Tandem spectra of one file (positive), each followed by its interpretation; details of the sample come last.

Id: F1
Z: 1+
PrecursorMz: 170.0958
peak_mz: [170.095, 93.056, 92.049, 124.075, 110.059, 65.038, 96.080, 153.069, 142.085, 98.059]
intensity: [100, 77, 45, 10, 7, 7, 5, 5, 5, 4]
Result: The ion is C12H12N+. RT = 11.0 min.
Assigned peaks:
  65.038: C5H5+
  92.049: C6H6N+ (loss of C6H6)
  93.056: C6H7N+•
  153.069: C12H9+ (loss of NH3)
  170.095: C12H12N+ precursor

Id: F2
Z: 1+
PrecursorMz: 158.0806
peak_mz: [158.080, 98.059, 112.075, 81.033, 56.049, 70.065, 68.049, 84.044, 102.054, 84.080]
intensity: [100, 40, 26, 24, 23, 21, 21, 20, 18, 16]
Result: The ion is C7H12NO3+. RT = 11.0 min.
Assigned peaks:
  56.049: C3H6N+
  68.049: C4H6N+ (loss of C3H6O3)
  70.065: C4H8N+ (loss of C3H4O3)
  81.033: C5H5O+ (loss of C2H7NO2)
  84.044: C4H6NO+ (loss of C3H6O2)
  84.080: C5H10N+ (loss of C2H2O3)
  98.059: C5H8NO+ (loss of C2H4O2)
  102.054: C4H8NO2+ (loss of C3H4O)
  112.075: C6H10NO+ (loss of CH2O2)
  158.080: C7H12NO3+ precursor

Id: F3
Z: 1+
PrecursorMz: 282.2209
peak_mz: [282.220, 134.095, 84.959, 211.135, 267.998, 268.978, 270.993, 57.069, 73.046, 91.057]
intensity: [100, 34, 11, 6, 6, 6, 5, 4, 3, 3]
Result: The ion is C20H28N+. RT = 11.0 min.
Assigned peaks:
  57.069: C4H9+
  134.095: C9H12N+
  211.135: C15H17N+•
  282.220: C20H28N+ precursor
Candidates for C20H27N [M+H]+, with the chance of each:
  N-phenyl-4-(2,4,4-trimethylpentan-2-yl)aniline, CC(C)(C)CC(C)(C)c1ccc(Nc2ccccc2)cc1: 15%
  DBDPA, CC(C)(C)c1ccc(Nc2ccc(C(C)(C)C)cc2)cc1: 4%
  something else: 81%

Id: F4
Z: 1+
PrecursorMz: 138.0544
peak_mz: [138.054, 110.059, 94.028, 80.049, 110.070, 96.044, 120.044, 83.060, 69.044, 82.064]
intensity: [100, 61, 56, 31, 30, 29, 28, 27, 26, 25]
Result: The ion is C7H8NO2+. RT = 11.0 min.
Assigned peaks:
  80.049: C5H6N+ (loss of C2H2O2)
  82.064: C5H8N+ (loss of C2O2)
  94.028: C5H4NO+ (loss of C2H4O)
  96.044: C5H6NO+ (loss of C2H2O)
  110.059: C6H8NO+ (loss of CO)
  120.044: C7H6NO+ (loss of H2O)
  138.054: C7H8NO2+ precursor

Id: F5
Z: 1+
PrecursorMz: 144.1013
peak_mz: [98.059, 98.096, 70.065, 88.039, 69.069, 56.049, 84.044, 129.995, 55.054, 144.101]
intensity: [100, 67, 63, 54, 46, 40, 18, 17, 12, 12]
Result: The ion is C7H14NO2+. Possibly formed in the source. RT = 11.0 min.
Assigned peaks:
  55.054: C4H7+ (loss of C3H7NO2)
  56.049: C3H6N+ (loss of C4H8O2)
  69.069: C5H9+ (loss of C2H5NO2)
  70.065: C4H8N+ (loss of C3H6O2)
  84.044: C4H6NO+ (loss of C3H8O)
  88.039: C3H6NO2+ (loss of C4H8)
  98.059: C5H8NO+ (loss of C2H6O)
  98.096: C6H12N+ (loss of CH2O2)
  144.101: C7H14NO2+ precursor

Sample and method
Source: Homo sapiens
Mass spectrometer: Orbitrap Fusion Lumos
Preparation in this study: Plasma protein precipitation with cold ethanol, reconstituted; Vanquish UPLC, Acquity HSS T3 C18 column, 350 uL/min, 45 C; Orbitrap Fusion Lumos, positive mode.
Group: suite 2 material C
Method: C18 HSS T3, positive mode
Material: plasma (NIST RM 8231 suite)
Extract: cold ethanol protein precipitation
Project: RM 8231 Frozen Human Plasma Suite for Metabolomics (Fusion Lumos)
